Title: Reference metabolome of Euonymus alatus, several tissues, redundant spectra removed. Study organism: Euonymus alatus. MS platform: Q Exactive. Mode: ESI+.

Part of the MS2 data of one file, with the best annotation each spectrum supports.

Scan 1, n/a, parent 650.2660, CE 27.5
367.1753 (100) <C19H27O7+>, 161.0962 (53) <C11H13O+>, 189.0912 (24) <C12H13O2+>, 201.1275 (21) <C14H17O+>
229.1225 (20) <C15H17O2+>, 247.1331 (17) <C15H19O3+>, 83.0499 (15) <C5H7O+>, 105.0704 (13) <C8H9+>
207.1018 (12) <C12H15O3+>, 131.0857 (12) <C10H11+>, 85.0291 (11) <C4H5O2+>, 159.0807 (11) <C11H11O+>
143.0857 (11) <C11H11+>, 133.1013 (11) <C10H13+>, 177.0910 (10) <C11H13O2+>, 91.0548 (8) <C7H7+>
173.1328 (7) <C13H17+>, 147.0806 (7) <C10H11O+>, 183.1171 (7) <C14H15+>, 219.1379 (7) <C14H19O2+>
81.0342 (6) <C5H5O+>, 265.1436 (6) <C15H21O4+>, 119.0859 (6) <C9H11+>, 127.0392 (6) <C6H7O3+>
145.1014 (6) <C11H13+>, 171.0805 (6) <C12H11O+>, 249.1126 (5) <C14H17O4+>, 69.0343 (5) <C4H5O+>
307.1544 (5) <C17H23O5+>, 211.1121 (5) <C15H15O+>, 87.0084 (5) <C3H3O3+>, 97.0290 (5) <C5H5O2+>
109.0288 (4) <C6H5O2+>, 217.1221 (4), 93.0705 (4), 107.0860 (4)
Assignment: Likely formula C28H40O16 ([M+NH4]+, ion C28H44NO16+). Confidence 0.98.

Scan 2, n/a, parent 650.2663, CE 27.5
367.1754 (100) <C19H27O7+>, 189.0912 (73) <C12H13O2+>, 161.0963 (37) <C11H13O+>, 85.0292 (30) <C4H5O2+>
229.1227 (26) <C15H17O2+>, 207.1019 (25) <C12H15O3+>, 211.1122 (20) <C15H15O+>, 143.0858 (17) <C11H11+>
131.0858 (16) <C10H11+>, 127.0393 (15) <C6H7O3+>, 69.0344 (15) <C4H5O+>, 97.0290 (15) <C5H5O2+>
171.0806 (14) <C12H11O+>, 201.1279 (14) <C14H17O+>, 247.1331 (14) <C15H19O3+>, 159.0806 (14) <C11H11O+>
87.0083 (13) <C3H3O3+>, 385.1860 (13) <C19H29O8+>, 81.0343 (12) <C5H5O+>, 105.0702 (12) <C8H9+>
183.1168 (11) <C14H15+>, 145.0648 (10) <C10H9O+>, 199.1118 (10) <C14H15O+>, 241.1230 (10) <C16H17O2+>
109.0289 (10) <C6H5O2+>, 91.0549 (9) <C7H7+>, 177.0912 (8) <C11H13O2+>, 325.1641 (8)
135.0807 (8) <C9H11O+>, 105.0186 (8) <C3H5O4+>, 145.0500 (8) <C6H9O4+>, 289.1447 (7) <C17H21O4+>
173.1327 (7) <C13H17+>, 133.1011 (7) <C10H13+>, 217.1225 (7) <C14H17O2+>, 55.0188 (6) <C3H3O+>
Assignment: Likely formula C28H40O16 ([M+NH4]+, ion C28H44NO16+). Confidence 0.98.

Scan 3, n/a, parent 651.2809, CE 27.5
559.2346 (100) <C34H31N4O4+ (C3H8O3 lost)>, 619.2557 (99) <C36H35N4O6+ (CH4O lost)>, 587.2314 (19) <C35H31N4O5+ (C2H8O2 lost)>, 651.2811 (17) <C37H39N4O7+ (precursor)>
531.2396 (14), 499.2117 (10), 415.1932 (9), 517.2240 (9)
549.2480 (8), 486.2026 (8) <C28H28N3O5+ (C9H11NO2 lost)>, 471.2225 (8), 95.0861 (7) <C7H11+>
457.2014 (7) <C29H29O5+ (C8H10N4O2 lost)>, 429.2076 (7), 414.1846 (6), 444.1942 (6) <C26H26N3O4+>
458.2094 (6) <C27H28N3O4+ (C10H11NO3 lost)>, 67.0551 (6) <C5H7+>, 472.2256 (6) <C28H30N3O4+ (C9H9NO3 lost)>, 428.1993 (5)
443.1814 (4), 473.1933 (4), 407.2235 (4), 445.2008 (4)
490.1979 (4), 527.2098 (4), 401.1762 (4), 620.2564 (4)
560.2346 (4), 447.1830 (3), 81.0705 (3), 500.2193 (3)
485.1928 (3), 91.0549 (3), 413.1754 (3), 443.2314 (3)
Assignment: Likely formula C37H38N4O7 ([M+H]+, ion C37H39N4O7+). Class: Tetrapyrroles and derivatives. Confidence 0.96.
Possible structures for C37H38N4O7 [M+H]+ (probability): Petasiphyll A, C=Cc1c(C)c2cc3nc(c4c5[nH]c(cc6nc(cc1[nH]2)C(C=O)=C6CC)c(C)c5C(=O)C4(OC)C(=O)OC)C(CCC(=O)OC)C3C 13%; C=Cc1c(C)c2cc3nc(c(C(=O)C(=O)OC)c4nc(cc5[nH]c(cc1[nH]2)c(C)c5CC)C(C)=C4C(=O)OC)C(CCC(=O)OC)=C3C (in silico) 5%; none of these 82%

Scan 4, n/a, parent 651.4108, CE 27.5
67.0551 (100) <C5H7+>, 81.0706 (56) <C6H9+>, 109.1017 (56) <C8H13+>, 81.0343 (55) <C5H5O+>
95.0862 (41) <C7H11+>, 79.0550 (38) <C6H7+>, 93.0705 (35) <C7H9+>, 69.0344 (34) <C4H5O+>
91.0549 (31) <C7H7+>, 55.0552 (30) <C4H7+>, 229.1435 (28) <C12H21O4+>, 83.0499 (27) <C5H7O+>
107.0861 (25) <C8H11+>, 105.0704 (25) <C8H9+>, 119.0857 (23) <C9H11+>, 633.3992 (22) <C36H57O9+ (H2O lost)>
121.1017 (20) <C9H13+>, 97.0290 (19) <C5H5O2+>, 173.1176 (18) <C9H17O3+>, 97.1020 (17) <C7H13+>
131.0858 (17) <C10H11+>, 651.4088 (16) <C36H59O10+ (precursor)>, 227.1278 (15) <C12H19O4+>, 69.0708 (15) <C5H9+>
145.1014 (15) <C11H13+>, 83.0863 (15) <C6H11+>, 369.2422 (14) <C24H33O3+>, 117.0702 (14) <C9H9+>
125.0963 (14) <C8H13O+>, 337.2744 (13) <C21H37O3+>, 135.1172 (13) <C10H15+>, 189.1124 (13) <C9H17O4+>
133.1015 (13) <C10H13+>, 57.0345 (12) <C3H5O+>, 129.0552 (11) <C6H9O3+>, 159.1165 (11) <C12H15+>
Assignment: The ion is C36H59O10+. Confidence 0.99.

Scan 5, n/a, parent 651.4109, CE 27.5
67.0551 (100) <C5H7+>, 109.1017 (63) <C8H13+>, 81.0706 (54) <C6H9+>, 229.1436 (36) <C12H21O4+>
81.0343 (34) <C5H5O+>, 93.0705 (33) <C7H9+>, 79.0550 (30) <C6H7+>, 95.0861 (29) <C7H11+>
91.0548 (28) <C7H7+>, 69.0344 (26) <C4H5O+>, 105.0703 (24) <C8H9+>, 55.0551 (24) <C4H7+>
107.0860 (21) <C8H11+>, 119.0860 (20) <C9H11+>, 173.1176 (19) <C9H17O3+>, 633.3996 (17) <C36H57O9+ (H2O lost)>
83.0499 (17) <C5H7O+>, 133.1014 (16) <C10H13+>, 145.1014 (16) <C11H13+>, 117.0705 (15) <C9H9+>
121.1017 (14) <C9H13+>, 131.0858 (14) <C10H11+>, 69.0708 (14) <C5H9+>, 97.0293 (13) <C5H5O2+>
83.0863 (13) <C6H11+>, 97.1018 (11) <C7H13+>, 651.4088 (11) <C36H59O10+ (precursor)>, 57.0345 (11) <C3H5O+>
227.1272 (11), 159.1173 (11) <C12H15+>, 369.2430 (10) <C24H33O3+>, 125.0965 (9) <C8H13O+>
135.1171 (9) <C10H15+>, 95.0497 (8) <C6H7O+>, 615.3893 (8) <C36H55O8+ (2 H2O lost)>, 157.1018 (8) <C12H13+>
Assignment: The ion is C36H59O10+. Confidence 0.99.

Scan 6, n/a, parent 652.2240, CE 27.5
204.0657 (100) <C11H10NO3+>, 131.0494 (77) <C9H7O+>, 148.0758 (30) <C9H10NO+>, 176.0708 (25) <C10H10NO2+>
130.0654 (20) <C9H8N+>, 103.0547 (18) <C8H7+>, 194.0814 (7) <C10H12NO3+>, 134.0239 (5) <C7H4NO2+>
146.0603 (5) <C9H8NO+>, 145.0498 (4), 222.0761 (4), 289.0709 (4)
307.0815 (3), 120.0811 (3), 85.0292 (3), 97.0290 (3)
149.0600 (2), 133.0522 (2), 118.0655 (2), 158.0602 (2)
455.1325 (2), 652.2255 (1) <C30H38NO15+ (precursor)>, 71.0135 (1), 113.0239 (1)
141.0185 (1), 120.0447 (1), 205.0683 (1), 634.2114 (1)
437.1259 (1), 91.0549 (1), 132.0528 (1), 134.0601 (1)
549.1357 (1)
Assignment: The ion is C30H38NO15+. Class: Prenol lipids. Confidence 0.98.

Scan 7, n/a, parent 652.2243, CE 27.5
204.0658 (100) <C11H10NO3+>, 148.0759 (30) <C9H10NO+>, 176.0709 (23) <C10H10NO2+>, 130.0654 (21) <C9H8N+>
194.0817 (6) <C10H12NO3+>, 222.0764 (6) <C11H12NO4+>, 146.0603 (5) <C9H8NO+>, 134.0240 (5) <C7H4NO2+>
120.0449 (3), 120.0811 (3), 118.0652 (2), 634.2122 (2)
133.0524 (2), 652.2238 (1) <C30H38NO15+ (precursor)>, 91.0548 (1), 119.0735 (1)
158.0612 (1), 205.0692 (1), 92.0500 (1), 105.0701 (1)
Assignment: The ion is C30H38NO15+. Class: Prenol lipids. Confidence 0.98.

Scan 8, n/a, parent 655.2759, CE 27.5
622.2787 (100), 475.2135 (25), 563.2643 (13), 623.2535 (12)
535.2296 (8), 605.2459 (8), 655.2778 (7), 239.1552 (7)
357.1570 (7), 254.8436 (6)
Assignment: Unassigned.

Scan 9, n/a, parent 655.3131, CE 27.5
655.3126 (100) <C37H43N4O7+ (precursor)>, 549.2502 (22) <C33H33N4O4+ (C4H10O3 lost)>, 521.2569 (12), 609.2712 (12) <C35H37N4O6+ (C2H6O lost)>
595.2936 (10) <C35H39N4O5+ (C2H4O2 lost)>, 435.2187 (9), 433.2056 (6) <C30H27NO2+•>, 462.2036 (5) <C26H28N3O5+ (C11H15NO2 lost)>
434.2122 (4) <C30H28NO2+>, 407.2250 (4) <C27H27N4+>, 463.2125 (4), 563.2690 (4)
581.2779 (3) <C34H37N4O5+ (C3H6O2 lost)>, 419.1823 (3) <C21H27N2O7+>, 508.2480 (2), 449.1931 (2) <C34H25O+>
475.2130 (2), 447.2226 (2), 405.1641 (2), 391.1947 (2)
447.1782 (2), 477.2321 (2), 421.1991 (1) <C21H29N2O7+>, 509.2571 (1) <C31H33N4O3+ (C6H10O4 lost)>
623.2879 (1) <C36H39N4O6+ (CH4O lost)>, 448.1898 (1), 420.1953 (1), 461.1969 (1)
476.2217 (1), 489.2277 (1) <C30H33O6+ (C7H10N4O lost)>, 495.2438 (1) <C35H31N2O+ (C2H12N2O6 lost)>, 535.2645 (1)
375.2992 (1), 550.2544 (1), 553.2462 (1) <C32H33N4O5+ (C5H10O2 lost)>, 392.1996 (1)
Assignment: Likely formula C37H42N4O7 ([M+H]+, ion C37H43N4O7+). Confidence 0.93.

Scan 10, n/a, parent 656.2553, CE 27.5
206.0814 (100) <C11H12NO3+>, 178.0865 (65) <C10H12NO2+>, 160.0759 (48) <C10H10NO+>, 638.2448 (32) <C30H40NO14+ (H2O lost)>
132.0810 (28) <C9H10N+>, 224.0920 (15) <C11H14NO4+>, 117.0576 (8), 262.1078 (8) <C14H16NO4+>
656.2560 (6) <C30H42NO15+ (precursor)>, 620.2330 (6), 280.1187 (6) <C14H18NO5+>, 145.0524 (4)
578.2266 (3), 131.0732 (3), 560.2131 (3), 105.0706 (2)
201.0914 (2), 145.0650 (2), 91.0550 (2), 130.0652 (1)
229.0863 (1), 134.0967 (1), 173.0965 (1), 188.0705 (1)
79.0549 (1), 207.0842 (1), 219.1013 (1), 530.2010 (1)
602.2182 (1), 117.0706 (1), 132.0448 (1), 231.1015 (1)
639.2455 (1), 129.0703 (1), 191.0707 (1)
Assignment: Tentative composition C30H42NO15+. Confidence 0.76.

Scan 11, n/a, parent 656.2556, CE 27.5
206.0814 (100) <C11H12NO3+>, 178.0865 (63) <C10H12NO2+>, 160.0760 (48) <C10H10NO+>, 638.2448 (46) <C30H40NO14+ (H2O lost)>
132.0810 (27) <C9H10N+>, 656.2553 (10) <C30H42NO15+ (precursor)>, 224.0919 (10) <C11H14NO4+>, 620.2340 (8) <C30H38NO13+ (2 H2O lost)>
117.0578 (6), 145.0523 (4), 578.2230 (3), 131.0732 (2)
95.0496 (2), 132.0445 (2), 188.0710 (2), 639.2456 (2)
91.0548 (2), 130.0651 (2), 157.1013 (2), 105.0703 (1)
207.0854 (1), 262.1080 (1), 560.2117 (1), 137.0597 (1)
145.0649 (1), 147.0804 (1), 175.0756 (1), 189.0906 (1)
201.0914 (1)
Assignment: Tentative composition C30H42NO15+. Confidence 0.76.

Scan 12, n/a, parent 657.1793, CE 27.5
657.1793 (100) <C30H34NaO15+ (precursor)>, 625.1529 (14) <C29H30NaO14+ (CH4O lost)>, 621.1574 (14), 639.1683 (5) <C30H32NaO14+ (H2O lost)>
185.0420 (4) <C6H10NaO5+>, 319.0946 (4) <C18H16NaO4+>, 379.0857 (4) <C12H20NaO12+>, 163.0008 (4) <C6H4NaO4+>
509.1267 (3) <C21H26NaO13+ (C9H8O2 lost)>, 81.0706 (3) <C6H9+>, 343.0630 (3), 589.1307 (2)
97.0291 (2) <C5H5O2+>, 85.0291 (2) <C4H5O2+>, 153.0166 (2) <C5H6NaO4+>, 151.0004 (2) <C5H4NaO4+>
131.0497 (2) <C9H7O+>, 433.1274 (1) <C23H22NaO7+>, 91.0549 (1) <C7H7+>, 511.1246 (1)
69.0343 (1) <C4H5O+>, 81.0343 (1) <C5H5O+>, 311.0390 (1) <C11H12NaO9+>, 347.0592 (1) <C11H16NaO11+>
95.0862 (1) <C7H11+>, 119.0106 (1) <C5H4NaO2+>, 561.1382 (1), 607.1334 (1)
165.0918 (1) <C10H13O2+>, 107.0864 (1) <C8H11+>, 415.1170 (1) <C23H20NaO6+>, 477.1126 (1)
93.0703 (1) <C7H9+>, 105.0704 (1) <C8H9+>, 113.0239 (1) <C5H5O3+>, 181.0117 (1) <C6H6NaO5+>
Assignment: Likely formula C30H34O15 ([M+Na]+, ion C30H34NaO15+). Confidence 0.95.

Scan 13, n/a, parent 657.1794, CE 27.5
657.1792 (100) <C30H34NaO15+ (precursor)>, 625.1531 (68) <C29H30NaO14+ (CH4O lost)>, 621.1584 (13), 589.1326 (9)
163.0005 (7) <C6H4NaO4+>, 153.0157 (5) <C5H6NaO4+>, 319.0944 (5) <C18H16NaO4+>, 639.1646 (5)
379.0851 (4) <C12H20NaO12+>, 607.1373 (4), 185.0428 (4) <C6H10NaO5+>, 131.0493 (4) <C9H7O+>
477.1073 (4), 347.0598 (3) <C11H16NaO11+>, 184.9538 (3), 311.0388 (3)
626.1550 (3), 343.0656 (3), 91.0548 (2), 144.9585 (2)
85.0293 (2), 119.0107 (2), 165.0917 (2), 97.0290 (2)
72.9380 (2), 509.1271 (2), 81.0707 (2), 119.0861 (2)
79.0549 (2), 433.1261 (2), 107.0863 (2), 81.0340 (1)
226.9643 (1), 285.0738 (1), 413.0872 (1), 67.0552 (1)
Assignment: Likely formula C30H34O15 ([M+Na]+, ion C30H34NaO15+). Confidence 0.95.

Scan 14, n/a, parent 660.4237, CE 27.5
519.4049 (100) <C32H55O5+ (C2H8NO4P lost)>, 81.0706 (48) <C6H9+>, 95.0861 (43) <C7H11+>, 67.0551 (34) <C5H7+>
69.0708 (11) <C5H9+>, 79.0550 (10) <C6H7+>, 93.0705 (7) <C7H9+>, 642.4127 (7) <C34H61NO8P+ (H2O lost)>
208.1696 (7) <C13H22NO+>, 55.0552 (7) <C4H7+>, 226.1803 (6) <C13H24NO2+>, 91.0548 (6) <C7H7+>
85.0655 (5) <C5H9O+>, 109.1016 (5) <C8H13+>, 105.0703 (5) <C8H9+>, 121.1014 (5) <C9H13+>
147.1167 (5) <C11H15+>, 119.0862 (4) <C9H11+>, 83.0861 (4) <C6H11+>, 380.1826 (4)
107.0860 (4), 123.1171 (4), 71.0499 (3), 337.2747 (3)
306.1465 (3), 165.1280 (3), 520.4075 (2), 263.2365 (2)
133.1015 (2), 137.1324 (2), 97.0654 (2), 97.1017 (2)
135.1169 (1), 65.0393 (1), 257.1756 (1), 53.0394 (1)
Assignment: The ion is C34H63NO9P+. Confidence 0.92.

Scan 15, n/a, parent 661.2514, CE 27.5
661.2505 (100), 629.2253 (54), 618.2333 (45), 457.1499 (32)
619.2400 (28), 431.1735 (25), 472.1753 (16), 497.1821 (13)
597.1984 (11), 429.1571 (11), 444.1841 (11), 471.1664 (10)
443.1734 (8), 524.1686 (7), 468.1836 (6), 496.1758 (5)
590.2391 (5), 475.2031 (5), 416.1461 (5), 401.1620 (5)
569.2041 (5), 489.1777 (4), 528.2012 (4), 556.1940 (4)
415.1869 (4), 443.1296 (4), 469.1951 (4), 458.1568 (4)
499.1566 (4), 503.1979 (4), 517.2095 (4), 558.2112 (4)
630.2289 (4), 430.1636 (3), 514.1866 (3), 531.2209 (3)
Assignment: Unassigned.

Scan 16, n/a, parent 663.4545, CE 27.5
327.0786 (100) <C18H16O4P+>, 551.3296 (95) <C34H48O4P+ (C8H16 lost)>, 495.2671 (73) <C30H40O4P+ (C12H24 lost)>, 383.1413 (70) <C22H24O4P+>
439.2042 (61) <C26H32O4P+>, 607.3918 (57) <C38H56O4P+ (C4H8 lost)>, 57.0709 (48), 251.0474 (16)
663.4548 (11) <C42H64O4P+ (precursor)>, 147.1171 (7), 91.0549 (6), 233.0368 (5)
552.3327 (4), 153.0699 (3), 608.3950 (3), 496.2699 (2)
384.1455 (2), 105.0698 (2), 440.2076 (2), 307.1091 (2)
328.0803 (1), 152.0620 (1), 117.0698 (1), 119.0851 (1)
Assignment: [M+H]+ of C42H63O4P. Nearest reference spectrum Tris(2,4-di-tert-butylphenyl)phosphate, CC(C)(C)c1ccc(OP(=O)(Oc2ccc(C(C)(C)C)cc2C(C)(C)C)Oc2ccc(C(C)(C)C)cc2C(C)(C)C)c(C(C)(C)C)c1; the fit is partial, so an isomer is as likely.

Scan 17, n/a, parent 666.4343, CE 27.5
525.4153 (100) <C31H57O6+ (C2H8NO4P lost)>, 57.0708 (18) <C4H9+>, 69.0707 (16) <C5H9+>, 83.0863 (15) <C6H11+>
149.1327 (15) <C11H17+>, 81.0706 (15) <C6H9+>, 269.1747 (13) <C15H25O4+>, 95.0861 (13) <C7H11+>
67.0551 (11) <C5H7+>, 71.0863 (11) <C5H11+>, 231.1591 (10) <C12H23O4+>, 93.0705 (10) <C7H9+>
55.0551 (9) <C4H7+>, 107.0860 (8) <C8H11+>, 109.1016 (7) <C8H13+>, 85.1019 (5) <C6H13+>
167.1432 (5) <C11H19O+>, 97.0654 (4) <C6H9O+>, 79.0550 (4), 111.0808 (4)
97.1017 (4), 121.1015 (4), 238.1797 (3), 526.4204 (3)
256.1907 (2), 159.1169 (2), 91.0547 (2), 123.1170 (2)
313.2733 (2), 282.2795 (2), 71.0499 (2), 239.2373 (2)
125.0964 (1), 177.1276 (1), 287.1869 (1), 57.0343 (1)
Assignment: The ion is C33H65NO10P+. Confidence 1.00.

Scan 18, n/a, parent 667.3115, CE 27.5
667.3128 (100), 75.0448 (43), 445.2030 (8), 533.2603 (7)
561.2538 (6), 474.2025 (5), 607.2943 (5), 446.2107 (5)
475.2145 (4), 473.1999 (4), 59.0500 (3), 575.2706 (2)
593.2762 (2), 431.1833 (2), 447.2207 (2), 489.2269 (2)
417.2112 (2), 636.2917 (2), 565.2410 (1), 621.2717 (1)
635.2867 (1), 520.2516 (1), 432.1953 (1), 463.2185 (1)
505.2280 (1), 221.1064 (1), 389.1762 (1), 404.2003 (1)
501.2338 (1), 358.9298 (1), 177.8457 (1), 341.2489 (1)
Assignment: Unknown.
